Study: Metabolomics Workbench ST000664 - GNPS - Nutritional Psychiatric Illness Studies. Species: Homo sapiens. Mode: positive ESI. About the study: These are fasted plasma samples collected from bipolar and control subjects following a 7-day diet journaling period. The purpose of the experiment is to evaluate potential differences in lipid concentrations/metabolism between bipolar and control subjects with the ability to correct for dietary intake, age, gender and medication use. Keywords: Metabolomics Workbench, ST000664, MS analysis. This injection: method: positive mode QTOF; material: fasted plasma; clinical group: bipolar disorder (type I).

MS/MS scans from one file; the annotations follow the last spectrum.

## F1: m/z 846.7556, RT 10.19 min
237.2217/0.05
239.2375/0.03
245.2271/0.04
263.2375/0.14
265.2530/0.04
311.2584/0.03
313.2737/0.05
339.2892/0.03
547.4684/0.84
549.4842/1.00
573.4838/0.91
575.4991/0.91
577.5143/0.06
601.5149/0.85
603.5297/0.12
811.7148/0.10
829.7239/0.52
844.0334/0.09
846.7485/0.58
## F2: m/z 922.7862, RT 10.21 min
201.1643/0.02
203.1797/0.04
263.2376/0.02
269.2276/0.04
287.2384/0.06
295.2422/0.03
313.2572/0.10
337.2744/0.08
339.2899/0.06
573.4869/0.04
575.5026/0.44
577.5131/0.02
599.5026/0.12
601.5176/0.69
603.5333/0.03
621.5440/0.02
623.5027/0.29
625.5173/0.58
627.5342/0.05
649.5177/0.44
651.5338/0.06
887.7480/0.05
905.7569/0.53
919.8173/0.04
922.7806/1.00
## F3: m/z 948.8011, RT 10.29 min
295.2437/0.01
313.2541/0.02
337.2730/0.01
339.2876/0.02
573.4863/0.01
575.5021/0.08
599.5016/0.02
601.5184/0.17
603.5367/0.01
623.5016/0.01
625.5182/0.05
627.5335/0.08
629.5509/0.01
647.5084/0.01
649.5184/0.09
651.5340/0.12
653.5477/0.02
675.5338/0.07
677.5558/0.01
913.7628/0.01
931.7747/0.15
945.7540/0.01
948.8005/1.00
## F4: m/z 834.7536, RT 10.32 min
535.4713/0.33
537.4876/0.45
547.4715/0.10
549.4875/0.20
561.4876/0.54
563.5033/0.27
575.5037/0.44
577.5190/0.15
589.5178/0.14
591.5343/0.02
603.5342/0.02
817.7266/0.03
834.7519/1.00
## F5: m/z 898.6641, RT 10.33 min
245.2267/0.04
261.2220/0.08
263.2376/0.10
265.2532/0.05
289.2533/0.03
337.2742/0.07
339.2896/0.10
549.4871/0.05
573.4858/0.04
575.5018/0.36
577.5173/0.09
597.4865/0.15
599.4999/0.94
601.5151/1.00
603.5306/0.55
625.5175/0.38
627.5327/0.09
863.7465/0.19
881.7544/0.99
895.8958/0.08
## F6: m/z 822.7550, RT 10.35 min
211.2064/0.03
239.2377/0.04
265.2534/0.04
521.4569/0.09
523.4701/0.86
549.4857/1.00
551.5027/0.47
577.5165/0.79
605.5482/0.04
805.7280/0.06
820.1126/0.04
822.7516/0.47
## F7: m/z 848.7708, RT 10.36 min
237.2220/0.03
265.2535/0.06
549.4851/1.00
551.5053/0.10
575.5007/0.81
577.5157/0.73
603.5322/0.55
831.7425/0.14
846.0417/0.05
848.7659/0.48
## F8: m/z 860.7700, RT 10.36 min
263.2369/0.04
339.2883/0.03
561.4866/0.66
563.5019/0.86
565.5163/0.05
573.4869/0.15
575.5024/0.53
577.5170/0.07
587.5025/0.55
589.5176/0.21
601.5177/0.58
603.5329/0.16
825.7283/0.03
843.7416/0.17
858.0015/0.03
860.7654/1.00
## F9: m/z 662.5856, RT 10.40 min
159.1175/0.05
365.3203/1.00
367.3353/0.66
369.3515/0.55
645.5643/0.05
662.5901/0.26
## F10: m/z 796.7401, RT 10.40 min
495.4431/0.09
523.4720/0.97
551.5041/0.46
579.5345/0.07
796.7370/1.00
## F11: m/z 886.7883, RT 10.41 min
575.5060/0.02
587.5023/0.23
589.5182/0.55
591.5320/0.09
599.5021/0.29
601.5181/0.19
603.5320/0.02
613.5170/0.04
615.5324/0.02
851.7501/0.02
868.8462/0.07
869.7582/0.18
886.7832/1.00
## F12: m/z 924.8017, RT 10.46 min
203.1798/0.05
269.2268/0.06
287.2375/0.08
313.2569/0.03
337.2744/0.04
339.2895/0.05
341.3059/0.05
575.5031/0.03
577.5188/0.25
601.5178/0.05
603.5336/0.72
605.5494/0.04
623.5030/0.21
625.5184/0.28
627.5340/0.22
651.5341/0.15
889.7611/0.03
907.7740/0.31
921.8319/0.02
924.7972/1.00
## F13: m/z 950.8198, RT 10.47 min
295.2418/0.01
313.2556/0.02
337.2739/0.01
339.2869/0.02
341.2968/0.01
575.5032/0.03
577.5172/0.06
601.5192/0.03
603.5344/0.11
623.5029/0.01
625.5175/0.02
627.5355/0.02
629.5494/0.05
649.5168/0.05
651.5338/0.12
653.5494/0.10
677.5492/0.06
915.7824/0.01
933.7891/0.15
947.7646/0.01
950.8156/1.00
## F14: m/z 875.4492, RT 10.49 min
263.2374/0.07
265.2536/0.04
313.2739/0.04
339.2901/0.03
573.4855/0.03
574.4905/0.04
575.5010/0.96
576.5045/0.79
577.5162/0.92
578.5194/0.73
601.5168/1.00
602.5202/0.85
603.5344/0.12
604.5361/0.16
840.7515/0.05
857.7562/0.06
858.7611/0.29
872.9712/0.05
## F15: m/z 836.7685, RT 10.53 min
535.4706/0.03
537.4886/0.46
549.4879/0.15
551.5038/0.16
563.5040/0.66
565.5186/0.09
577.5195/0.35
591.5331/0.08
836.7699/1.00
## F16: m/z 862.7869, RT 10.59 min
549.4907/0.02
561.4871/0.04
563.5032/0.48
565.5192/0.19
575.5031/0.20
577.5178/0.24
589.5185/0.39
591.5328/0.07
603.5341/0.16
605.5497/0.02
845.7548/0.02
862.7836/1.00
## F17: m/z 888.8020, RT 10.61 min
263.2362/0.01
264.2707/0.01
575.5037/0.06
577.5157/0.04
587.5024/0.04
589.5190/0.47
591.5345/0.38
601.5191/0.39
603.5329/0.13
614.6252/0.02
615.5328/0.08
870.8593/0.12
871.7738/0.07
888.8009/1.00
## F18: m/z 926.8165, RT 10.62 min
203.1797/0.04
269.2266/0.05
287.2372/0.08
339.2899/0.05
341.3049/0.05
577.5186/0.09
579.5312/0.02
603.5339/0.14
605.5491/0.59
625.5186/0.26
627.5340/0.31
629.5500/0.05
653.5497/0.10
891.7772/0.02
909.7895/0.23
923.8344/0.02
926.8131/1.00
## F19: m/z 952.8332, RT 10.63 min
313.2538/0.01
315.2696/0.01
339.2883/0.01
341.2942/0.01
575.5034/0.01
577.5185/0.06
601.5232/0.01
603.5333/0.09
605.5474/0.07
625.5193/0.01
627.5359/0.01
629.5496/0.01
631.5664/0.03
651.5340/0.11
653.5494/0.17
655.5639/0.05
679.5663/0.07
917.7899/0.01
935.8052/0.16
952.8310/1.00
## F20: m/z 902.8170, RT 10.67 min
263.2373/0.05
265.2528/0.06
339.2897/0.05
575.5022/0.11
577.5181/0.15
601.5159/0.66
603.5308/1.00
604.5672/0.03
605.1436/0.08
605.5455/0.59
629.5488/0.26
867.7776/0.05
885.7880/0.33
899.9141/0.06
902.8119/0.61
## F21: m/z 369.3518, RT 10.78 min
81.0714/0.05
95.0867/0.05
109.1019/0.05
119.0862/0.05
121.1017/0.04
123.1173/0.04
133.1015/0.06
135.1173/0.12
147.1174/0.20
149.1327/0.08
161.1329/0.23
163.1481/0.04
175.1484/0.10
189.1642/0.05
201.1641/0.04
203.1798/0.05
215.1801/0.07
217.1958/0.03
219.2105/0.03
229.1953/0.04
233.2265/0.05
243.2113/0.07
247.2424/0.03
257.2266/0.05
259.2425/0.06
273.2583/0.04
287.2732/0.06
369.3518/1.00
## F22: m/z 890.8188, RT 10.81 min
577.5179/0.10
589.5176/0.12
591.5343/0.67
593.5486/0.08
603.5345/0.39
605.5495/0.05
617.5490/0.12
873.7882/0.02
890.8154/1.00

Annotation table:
F1 (846.7556): [M+NH4]+ of TG 50:3, C53H96O6 (rule-based lipid annotation).
Peaks:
m/z 846.7485 C53H100NO6+ (precursor)
m/z 811.7148 C53H95O5+ (H2O + NH3 lost)
m/z 313.2737 C19H37O3+
m/z 265.2530 C18H33O+
m/z 263.2375 C18H31O+
m/z 245.2271 C18H29+
m/z 237.2217 C16H29O+
F2 (922.7862): Level 3: TG 56:7 | C59H100O6 | [M+NH4]+. Only the total of carbons and double bonds is known.
Peaks:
m/z 922.7806 C59H104NO6+ (precursor)
m/z 905.7569 C59H101O6+ (NH3 lost)
m/z 887.7480 C59H99O5+ (H2O + NH3 lost)
m/z 651.5338 C43H71O4+
m/z 649.5177 C43H69O4+
m/z 627.5342 C41H71O4+
m/z 625.5173 C41H69O4+
m/z 623.5027 C41H67O4+
m/z 603.5333 C39H71O4+
m/z 601.5176 C39H69O4+
m/z 599.5026 C39H67O4+
m/z 575.5026 C37H67O4+
m/z 573.4869 C37H65O4+
m/z 339.2899 C21H39O3+
m/z 337.2744 C21H37O3+
m/z 295.2422 C22H31+
m/z 287.2384 C20H31O+
m/z 269.2276 C20H29+
m/z 203.1797 C15H23+
F3 (948.8011): triacylglycerol; TG 58:8; C61H102O6; [M+NH4]+.
Peaks:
m/z 948.8005 C61H106NO6+ (precursor)
m/z 931.7747 C61H103O6+ (NH3 lost)
m/z 913.7628 C61H101O5+ (H2O + NH3 lost)
m/z 675.5338 C45H71O4+
m/z 653.5477 C43H73O4+
m/z 651.5340 C43H71O4+
m/z 649.5184 C43H69O4+
m/z 629.5509 C41H73O4+
m/z 627.5335 C41H71O4+
m/z 625.5182 C41H69O4+
m/z 623.5016 C41H67O4+
m/z 603.5367 C39H71O4+
m/z 601.5184 C39H69O4+
m/z 599.5016 C39H67O4+
m/z 575.5021 C37H67O4+
m/z 337.2730 C21H37O3+
m/z 313.2541 C22H33O+
F4 (834.7536): Level 3: TG 49:2 | C52H96O6 | [M+NH4]+.
Peaks:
m/z 834.7519 C52H100NO6+ (precursor)
m/z 817.7266 C52H97O6+ (NH3 lost)
m/z 591.5343 C38H71O4+
m/z 589.5178 C38H69O4+
m/z 577.5190 C37H69O4+
m/z 575.5037 C37H67O4+
m/z 563.5033 C36H67O4+
m/z 561.4876 C36H65O4+
m/z 549.4875 C35H65O4+
m/z 547.4715 C35H63O4+
m/z 537.4876 C34H65O4+
m/z 535.4713 C34H63O4+
F5 (898.6641): No annotation.
F6 (822.7550): triacylglycerol; TG 48:1; C51H96O6; [M+NH4]+.
Peaks:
m/z 822.7516 C51H100NO6+ (precursor)
m/z 805.7280 C51H97O6+ (NH3 lost)
m/z 577.5165 C37H69O4+
m/z 551.5027 C35H67O4+
m/z 549.4857 C35H65O4+
m/z 523.4701 C33H63O4+
m/z 521.4569 C33H61O4+
m/z 239.2377 C16H31O+
F7 (848.7708): triacylglycerol; TG 50:2; C53H98O6; [M+NH4]+.
Peaks:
m/z 848.7659 C53H102NO6+ (precursor)
m/z 831.7425 C53H99O6+ (NH3 lost)
m/z 603.5322 C39H71O4+
m/z 551.5053 C35H67O4+
m/z 265.2535 C18H33O+
F8 (860.7700): Lipid: TG 51:3 (C54H98O6, [M+NH4]+). Only the total of carbons and double bonds is known.
Peaks:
m/z 860.7654 C54H102NO6+ (precursor)
m/z 843.7416 C54H99O6+ (NH3 lost)
m/z 603.5329 C39H71O4+
m/z 601.5177 C39H69O4+
m/z 589.5176 C38H69O4+
m/z 587.5025 C38H67O4+
m/z 577.5170 C37H69O4+
m/z 575.5024 C37H67O4+
m/z 573.4869 C37H65O4+
m/z 563.5019 C36H67O4+
m/z 561.4866 C36H65O4+
m/z 263.2369 C18H31O+
F9 (662.5856): [M+NH4]+ of CE 18:4, C45H72O2 (rule-based lipid annotation). Double-bond position and branching are not determined.
Peaks:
m/z 662.5901 C45H76NO2+ (precursor)
m/z 645.5643 C45H73O2+ (NH3 lost)
m/z 369.3515 C27H45+
m/z 367.3353 C27H43+
m/z 365.3203 C27H41+
m/z 159.1175 C12H15+
F10 (796.7401): [M+NH4]+ of TG 46:0, C49H94O6 (rule-based lipid annotation).
Peaks:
m/z 796.7370 C49H98NO6+ (precursor)
m/z 579.5345 C37H71O4+
m/z 551.5041 C35H67O4+
m/z 523.4720 C33H63O4+
m/z 495.4431 C31H59O4+
F11 (886.7883): [M+NH4]+ of TG 53:4, C56H100O6 (rule-based lipid annotation).
Peaks:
m/z 886.7832 C56H104NO6+ (precursor)
m/z 869.7582 C56H101O6+ (NH3 lost)
m/z 851.7501 C56H99O5+ (H2O + NH3 lost)
m/z 613.5170 C40H69O4+
m/z 601.5181 C39H69O4+
m/z 599.5021 C39H67O4+
m/z 591.5320 C38H71O4+
m/z 589.5182 C38H69O4+
m/z 587.5023 C38H67O4+
F12 (924.8017): triacylglycerol; TG 56:6; C59H102O6; [M+NH4]+.
Peaks:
m/z 924.7972 C59H106NO6+ (precursor)
m/z 907.7740 C59H103O6+ (NH3 lost)
m/z 651.5341 C43H71O4+
m/z 627.5340 C41H71O4+
m/z 625.5184 C41H69O4+
m/z 623.5030 C41H67O4+
m/z 605.5494 C39H73O4+
m/z 603.5336 C39H71O4+
m/z 601.5178 C39H69O4+
m/z 577.5188 C37H69O4+
m/z 575.5031 C37H67O4+
m/z 341.3059 C21H41O3+
m/z 339.2895 C21H39O3+
m/z 337.2744 C21H37O3+
m/z 287.2375 C20H31O+
m/z 269.2268 C20H29+
m/z 203.1798 C15H23+
F13 (950.8198): triacylglycerol; TG 58:7; C61H104O6; [M+NH4]+.
Peaks:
m/z 950.8156 C61H108NO6+ (precursor)
m/z 933.7891 C61H105O6+ (NH3 lost)
m/z 915.7824 C61H103O5+ (H2O + NH3 lost)
m/z 677.5492 C45H73O4+
m/z 653.5494 C43H73O4+
m/z 651.5338 C43H71O4+
m/z 649.5168 C43H69O4+
m/z 629.5494 C41H73O4+
m/z 627.5355 C41H71O4+
m/z 625.5175 C41H69O4+
m/z 623.5029 C41H67O4+
m/z 603.5344 C39H71O4+
m/z 601.5192 C39H69O4+
m/z 577.5172 C37H69O4+
m/z 575.5032 C37H67O4+
m/z 337.2739 C21H37O3+
F14 (875.4492): Unassigned.
F15 (836.7685): Level 3: TG 49:1 | C52H98O6 | [M+NH4]+.
Peaks:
m/z 836.7699 C52H102NO6+ (precursor)
m/z 591.5331 C38H71O4+
m/z 577.5195 C37H69O4+
m/z 565.5186 C36H69O4+
m/z 563.5040 C36H67O4+
m/z 551.5038 C35H67O4+
m/z 549.4879 C35H65O4+
m/z 537.4886 C34H65O4+
m/z 535.4706 C34H63O4+
F16 (862.7869): [M+NH4]+ of TG 51:2, C54H100O6 (rule-based lipid annotation).
Peaks:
m/z 862.7836 C54H104NO6+ (precursor)
m/z 605.5497 C39H73O4+
m/z 603.5341 C39H71O4+
m/z 591.5328 C38H71O4+
m/z 589.5185 C38H69O4+
m/z 577.5178 C37H69O4+
m/z 575.5031 C37H67O4+
m/z 565.5192 C36H69O4+
m/z 563.5032 C36H67O4+
m/z 561.4871 C36H65O4+
F17 (888.8020): Lipid: TG 53:3 (C56H102O6, [M+NH4]+).
Peaks:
m/z 888.8009 C56H106NO6+ (precursor)
m/z 871.7738 C56H103O6+ (NH3 lost)
m/z 615.5328 C40H71O4+
m/z 603.5329 C39H71O4+
m/z 601.5191 C39H69O4+
m/z 591.5345 C38H71O4+
m/z 589.5190 C38H69O4+
m/z 587.5024 C38H67O4+
m/z 575.5037 C37H67O4+
F18 (926.8165): triacylglycerol; TG 56:5; C59H104O6; [M+NH4]+.
Peaks:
m/z 926.8131 C59H108NO6+ (precursor)
m/z 909.7895 C59H105O6+ (NH3 lost)
m/z 653.5497 C43H73O4+
m/z 629.5500 C41H73O4+
m/z 627.5340 C41H71O4+
m/z 625.5186 C41H69O4+
m/z 605.5491 C39H73O4+
m/z 603.5339 C39H71O4+
m/z 577.5186 C37H69O4+
m/z 341.3049 C21H41O3+
m/z 339.2899 C21H39O3+
m/z 287.2372 C20H31O+
m/z 269.2266 C20H29+
m/z 203.1797 C15H23+
F19 (952.8332): Lipid: TG 58:6 (C61H106O6, [M+NH4]+). Only the total of carbons and double bonds is known.
Peaks:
m/z 952.8310 C61H110NO6+ (precursor)
m/z 935.8052 C61H107O6+ (NH3 lost)
m/z 679.5663 C45H75O4+
m/z 655.5639 C43H75O4+
m/z 653.5494 C43H73O4+
m/z 651.5340 C43H71O4+
m/z 631.5664 C41H75O4+
m/z 629.5496 C41H73O4+
m/z 627.5359 C41H71O4+
m/z 625.5193 C41H69O4+
m/z 603.5333 C39H71O4+
m/z 577.5185 C37H69O4+
m/z 575.5034 C37H67O4+
m/z 339.2883 C21H39O3+
m/z 315.2696 C22H35O+
m/z 313.2538 C22H33O+
F20 (902.8170): Lipid: TG 54:3 (C57H104O6, [M+NH4]+). Sum composition; the individual chains are not resolved.
Peaks:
m/z 902.8119 C57H108NO6+ (precursor)
m/z 885.7880 C57H105O6+ (NH3 lost)
m/z 867.7776 C57H103O5+ (H2O + NH3 lost)
m/z 629.5488 C41H73O4+
m/z 577.5181 C37H69O4+
m/z 575.5022 C37H67O4+
m/z 339.2897 C21H39O3+
m/z 265.2528 C18H33O+
m/z 263.2373 C18H31O+
F21 (369.3518): The ion is C27H45+. Class: Steroids and steroid derivatives.
Peaks:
m/z 369.3518 C27H45+ (precursor)
m/z 287.2732 C21H35+ (C6H10 lost)
m/z 273.2583 C20H33+ (C7H12 lost)
m/z 259.2425 C19H31+
m/z 257.2266 C19H29+
m/z 247.2424 C18H31+
m/z 243.2113 C18H27+
m/z 233.2265 C17H29+
m/z 229.1953 C17H25+
m/z 219.2105 C16H27+
m/z 217.1958 C16H25+
m/z 215.1801 C16H23+
m/z 203.1798 C15H23+
m/z 201.1641 C15H21+
m/z 189.1642 C14H21+
m/z 175.1484 C13H19+
m/z 163.1481 C12H19+
m/z 161.1329 C12H17+
m/z 149.1327 C11H17+
m/z 147.1174 C11H15+
m/z 135.1173 C10H15+
m/z 133.1015 C10H13+
m/z 123.1173 C9H15+
m/z 121.1017 C9H13+
m/z 119.0862 C9H11+
m/z 109.1019 C8H13+
m/z 95.0867 C7H11+
F22 (890.8188): Lipid: TG 53:2 (C56H104O6, [M+NH4]+).
Peaks:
m/z 890.8154 C56H108NO6+ (precursor)
m/z 617.5490 C40H73O4+
m/z 605.5495 C39H73O4+
m/z 603.5345 C39H71O4+
m/z 593.5486 C38H73O4+
m/z 591.5343 C38H71O4+
m/z 589.5176 C38H69O4+
m/z 577.5179 C37H69O4+
